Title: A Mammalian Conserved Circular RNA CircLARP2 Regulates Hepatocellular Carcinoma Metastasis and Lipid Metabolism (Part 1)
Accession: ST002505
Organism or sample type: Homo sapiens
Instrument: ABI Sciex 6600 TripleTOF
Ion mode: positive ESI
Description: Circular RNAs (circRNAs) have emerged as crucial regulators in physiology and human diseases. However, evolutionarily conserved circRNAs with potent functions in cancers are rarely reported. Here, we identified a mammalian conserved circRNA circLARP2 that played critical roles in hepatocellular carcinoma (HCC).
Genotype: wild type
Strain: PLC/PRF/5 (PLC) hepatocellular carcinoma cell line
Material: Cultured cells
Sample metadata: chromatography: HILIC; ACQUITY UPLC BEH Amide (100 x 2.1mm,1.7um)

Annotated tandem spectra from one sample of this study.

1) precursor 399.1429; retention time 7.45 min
(70.066,297)
(74.058,198)
(97.024,495)
(102.051,495)
(110.073,99)
(136.058,618)
(136.076,99)
(249.097,99)
(250.096,999) C7H16N5O3S+
(298.081,99)
ID: [M+H]+ of C15H22N6O5S. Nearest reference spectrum S-adenosyl-L-methionine, C[S+](CCC(N)C(=O)[O-])CC1OC(n2cnc3c(N)ncnc32)C(O)C1O; the fit is partial, so an isomer is as likely. Class: Nucleosides, nucleotides, and analogues > 5-deoxyribonucleosides.

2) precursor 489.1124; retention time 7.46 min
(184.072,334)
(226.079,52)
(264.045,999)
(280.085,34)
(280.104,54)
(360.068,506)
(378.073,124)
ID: [M+H]+, C14H26N4O11P2, C[N+](C)(C)CCOP(=O)([O-])OP(=O)(O)OCC1OC(n2ccc(N)nc2=O)C(O)C1O, Citicoline [level 2]. Class: Nucleosides, nucleotides, and analogues / Pyrimidine nucleotides.

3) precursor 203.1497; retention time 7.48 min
(46.066,116)
(70.065,999) C4H8N+
(71.060,265) C3H7N2+
(72.079,39)
(88.092,88)
(116.071,161) C5H10NO2+ from *CCCC(N)C(=O)O
(158.128,59) C7H16N3O+ (CH3NO lost)
ID: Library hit: Symmetric dimethylarginine; C8H18N4O2; [M+H]+; CN=C(NC)NCCCC(N)C(=O)O. No standard was run, so an isomer is possible. (Organic acids and derivatives / Carboxylic acids and derivatives)

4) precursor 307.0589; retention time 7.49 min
(58.990,48)
(59.000,48)
(76.019,48)
(82.032,48)
(86.994,72)
(88.018,48)
(112.022,240) C5H6NS+
(116.016,358) C4H6NOS+
(124.040,48) C6H6NO2+
(128.030,72)
(140.017,543) C6H6NOS+
(141.006,48)
(158.025,329) C6H8NO2S+
(168.014,96) C3H6NO7+
(169.041,96)
(186.020,999) C7H8NO3S+
(197.034,222)
(197.050,119)
(214.011,137)
(215.050,230)
(243.044,953) C9H11N2O4S+ (CH2O2 + H2O lost)
(261.049,72)
ID: Ion C10H15N2O7S+, likely [M+H]+ of C10H14N2O7S; structure open. Likely class: Carboxylic acids and derivatives. Estimated probability 0.95.

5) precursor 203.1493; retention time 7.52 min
(46.066,109) C2H8N+
(70.065,999) C4H8N+
(71.060,369) C3H7N2+
(72.081,37)
(88.092,76)
(116.075,138)
(158.135,88)
ID: Ion C8H19N4O2+, likely [M+H]+ of C8H18N4O2; structure open. Likely class: Carboxylic acids and derivatives. Estimated probability 0.95.
Candidates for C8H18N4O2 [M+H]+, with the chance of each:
CN(C)NC=NC(CCCN)C(=O)O: 0.07
N,N-dimethylarginine, [H]N=C(NCCCC(N)C(=O)O)N(C)C: 0.05
not listed: 0.88

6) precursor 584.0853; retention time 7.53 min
(97.030,999)
(177.000,37)
(227.065,71) C9H11N2O5+
(274.975,235)
(292.984,105)
(307.022,108)
(405.004,499)
ID: Neutral formula C15H24N2O17P2 ([M+NH4]+); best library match Uridine diphosphate glucose, SMILES O=c1ccn(C2OC(COP(=O)(O)OP(=O)(O)OC3OC(CO)C(O)C(O)C3O)C(O)C2O)c(=O)[nH]1. No standard was run, so an isomer is possible. Belongs to Nucleosides, nucleotides, and analogues / Pyrimidine nucleotides.

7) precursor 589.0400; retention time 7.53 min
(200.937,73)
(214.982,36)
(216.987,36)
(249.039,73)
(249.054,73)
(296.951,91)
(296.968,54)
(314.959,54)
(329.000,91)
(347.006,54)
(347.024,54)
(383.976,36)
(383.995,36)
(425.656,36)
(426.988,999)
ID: C15H24N2O17P2, [M+Na]+: Uridine diphosphate glucose or an isomer (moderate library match). O=c1ccn(C2OC(COP(=O)(O)OP(=O)(O)OC3OC(CO)C(O)C(O)C3O)C(O)C2O)c(=O)[nH]1. Class: Nucleosides, nucleotides, and analogues > Pyrimidine nucleotides.

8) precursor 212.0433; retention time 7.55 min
(43.029,111)
(44.050,999) C2H6N+
(86.071,32)
(87.056,63) C3H7N2O+
(90.056,281) C3H8NO2+
(114.069,178)
(122.992,185)
(123.976,342)
ID: [M+H]+ of Phosphocreatine (C4H10N3O5P); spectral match. CN(CC(=O)O)C(N)=NP(=O)(O)O. Class: Organic acids and derivatives > Carboxylic acids and derivatives.

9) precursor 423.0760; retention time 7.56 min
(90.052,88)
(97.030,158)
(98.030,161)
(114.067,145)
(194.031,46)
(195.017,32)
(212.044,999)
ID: Ion formula C8H21N6O10P2+; adduct and structure open. Likely class: Carboxylic acids and derivatives. Estimated probability 1.00.

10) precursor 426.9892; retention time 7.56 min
(97.028,356) C5H5O2+
(119.011,147) C5H4NaO2+
(120.967,122) C2H2O4P+
(136.061,93)
(137.067,74)
(166.045,56)
(184.053,56)
(198.970,74)
(200.929,999)
(206.044,56)
(214.980,74)
(216.987,240)
(227.056,74)
(234.997,108)
(249.054,397)
(272.949,56)
(286.005,74)
(296.947,111)
(310.991,56)
(329.016,292) C9H11N2NaO8P+ (H3PO4 lost)
(347.032,631)
(383.987,56) C8H13NNaO11P2+ (HNCO lost)
ID: Formula C9H14N2O12P2, ion [M+Na]+. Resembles Uridine 5'-diphosphate (O=c1ccn(C2OC(COP(=O)(O)OP(=O)(O)O)C(O)C2O)c(=O)[nH]1) but not peak for peak; possibly an isomer. Belongs to Nucleosides, nucleotides, and analogues > Pyrimidine nucleotides. May be an in-source fragment of 7.

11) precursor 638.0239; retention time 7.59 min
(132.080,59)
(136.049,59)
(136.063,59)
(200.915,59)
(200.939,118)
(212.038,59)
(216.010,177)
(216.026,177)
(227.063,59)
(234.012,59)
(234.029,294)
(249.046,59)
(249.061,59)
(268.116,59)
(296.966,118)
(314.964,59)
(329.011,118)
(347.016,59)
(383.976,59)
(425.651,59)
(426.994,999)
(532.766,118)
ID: No confident match or formula.

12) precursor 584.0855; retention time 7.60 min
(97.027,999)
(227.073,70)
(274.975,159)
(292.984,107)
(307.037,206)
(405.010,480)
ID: Level 2: Uridine diphosphate glucose | C15H24N2O17P2 | [M+NH4]+ | O=c1ccn(C2OC(COP(=O)(O)OP(=O)(O)OC3OC(CO)C(O)C(O)C3O)C(O)C2O)c(=O)[nH]1 No standard was run, so an isomer is possible. (Pyrimidine nucleotides)

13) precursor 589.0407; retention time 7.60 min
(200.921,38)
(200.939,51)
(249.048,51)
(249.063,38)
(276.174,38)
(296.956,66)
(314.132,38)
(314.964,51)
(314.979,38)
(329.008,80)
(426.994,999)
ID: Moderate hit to Uridine diphosphate glucose, O=c1ccn(C2OC(COP(=O)(O)OP(=O)(O)OC3OC(CO)C(O)C(O)C3O)C(O)C2O)c(=O)[nH]1; C15H24N2O17P2 as [M+Na]+. The formula is firmer than the structure. Belongs to Nucleosides, nucleotides, and analogues / Pyrimidine nucleotides.

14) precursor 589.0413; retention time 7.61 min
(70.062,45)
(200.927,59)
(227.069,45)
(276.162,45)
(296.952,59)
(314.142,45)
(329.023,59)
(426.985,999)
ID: Tentative composition C15H24N2NaO17P2+. Another ion of the same compound would help confirm this. Estimated probability 0.86.

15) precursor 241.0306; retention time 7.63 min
(74.006,362) C2H4NS+
(74.023,600) C2H4NO2+
(98.979,241)
(110.067,121)
(120.011,999) C3H6NO2S+
(122.028,362) C3H8NO2S+
(151.981,241)
ID: [M+H]+, C6H12N2O4S2, NC(CSSCC(N)C(=O)O)C(=O)O, Cystine [level 2]. Belongs to Organic acids and derivatives > Carboxylic acids and derivatives.

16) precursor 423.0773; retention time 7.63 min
(90.055,148) C3H8NO2+
(97.028,170)
(98.032,261)
(114.064,129)
(132.071,43)
(194.033,71)
(195.011,57)
(212.042,999)
ID: Ion formula C8H21N6O10P2+; adduct and structure open. Likely class: Carboxylic acids and derivatives. Estimated probability 1.00.

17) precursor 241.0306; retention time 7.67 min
(46.030,73)
(58.992,73)
(74.004,365)
(74.025,494)
(76.020,147) C2H6NS+
(84.077,73)
(97.073,73)
(98.972,147)
(120.008,999)
(122.019,73)
(122.031,220)
(151.984,147) C3H6NO2S2+ (C3H7NO2 lost)
ID: Cystine, C6H12N2O4S2, [M+H]+, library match (level 2). SMILES NC(CSSCC(N)C(=O)O)C(=O)O. Compound class: Organic acids and derivatives > Carboxylic acids and derivatives.

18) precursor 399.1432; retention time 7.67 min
(56.047,85)
(69.036,57)
(97.028,332) C5H5O2+
(102.057,250)
(136.059,460)
(250.100,999) C12H16N3OS+
(264.098,57) C12H14N3O4+
(298.091,85) C14H12N5O3+
ID: Ion formula C15H23N6O5S+; adduct and structure open. Likely class: 5'-deoxyribonucleosides. Estimated probability 1.00.

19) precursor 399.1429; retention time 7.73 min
(56.051,45)
(61.009,91) C2H5S+
(69.029,45)
(70.067,136)
(74.025,45)
(74.058,91)
(97.027,909)
(102.053,277)
(136.064,920)
(145.027,136) C9H5O2+
(145.036,45)
(163.039,45)
(193.095,45)
(249.097,45)
(250.096,999) C7H16N5O3S+
(264.070,45)
(264.086,91)
(298.083,91)
(298.103,182)
ID: [M]+ of S-adenosyl-L-methionine (C15H23N6O5S); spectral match. C[S+](CCC(N)C(=O)O)CC1OC(n2cnc3c(N)ncnc32)C(O)C1O. Class: 5-deoxyribonucleosides.

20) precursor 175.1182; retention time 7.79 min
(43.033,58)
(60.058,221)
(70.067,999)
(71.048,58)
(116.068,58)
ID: Level 2: Arginine | C6H14N4O2 | [M+H]+ | N=C(N)NCCCC(N)C(=O)O No standard was run, so an isomer is possible. Compound class: Organic acids and derivatives / Carboxylic acids and derivatives.

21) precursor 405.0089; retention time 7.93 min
(97.028,999) C5H5O2+
(113.032,31)
ID: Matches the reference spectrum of Uridine 5'-diphosphate. Formula C9H14N2O12P2, ion [M+H]+, structure O=c1ccn(C2OC(COP(=O)(O)OP(=O)(O)O)C(O)C2O)c(=O)[nH]1. Stereochemistry is not determined. Class: Pyrimidine nucleotides.

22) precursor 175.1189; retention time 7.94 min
(60.061,161)
(70.066,999) C4H8N+
(71.051,52)
(130.104,39)
ID: Arginine, C6H14N4O2, [M+H]+, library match (level 2). SMILES N=C(N)NCCCC(N)C(=O)O. Belongs to Carboxylic acids and derivatives.

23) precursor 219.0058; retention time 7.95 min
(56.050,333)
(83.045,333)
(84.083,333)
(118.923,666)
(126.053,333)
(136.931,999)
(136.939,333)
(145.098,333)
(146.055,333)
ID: Not annotated.

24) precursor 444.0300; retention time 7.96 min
(70.068,105)
(97.033,157)
(110.033,52) C4H4N3O+
(129.099,52)
(135.030,52)
(136.056,52)
(152.055,999)
(169.090,52)
(184.074,157)
(186.079,52)
(214.064,52)
(214.087,105)
(216.900,52)
(232.029,52)
(232.061,52)
(232.085,157) C8H15N3O3P+
(248.084,52)
(248.095,52)
(297.206,52)
(315.173,52)
(329.186,52)
(329.217,52)
ID: Ion formula C10H16N5O11P2+; adduct and structure open. Likely class: Purine nucleotides. Estimated probability 0.99.
Candidates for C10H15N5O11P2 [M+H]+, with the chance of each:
Guanosine diphosphate, Nc1nc(=O)c2ncn(C3OC(COP(=O)(O)OP(=O)(O)O)C(O)C3O)c2[nH]1: 0.36
Nc1nc2c(ncn2C2OC(COP(=O)(O)O)C(OP(=O)(O)O)C2O)c(=O)[nH]1: 0.07
Nc1nc2c(ncn2C2OC(CO)C(OP(=O)(O)OP(=O)(O)O)C2O)c(=O)[nH]1: 0.07
Nc1nc2c(ncn2C2OC(CO)C(OP(=O)(O)O)C2OP(=O)(O)O)c(=O)[nH]1: 0.06
Nc1nc2c(ncn2C2OC(COP(=O)(O)O)C(O)C2OP(=O)(O)O)c(=O)[nH]1: 0.03
not listed: 0.41

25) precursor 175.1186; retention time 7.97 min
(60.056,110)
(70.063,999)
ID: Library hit: Arginine; C6H14N4O2; [M+H]+; N=C(N)NCCCC(N)C(=O)O. Stereochemistry is not determined. Belongs to Carboxylic acids and derivatives.
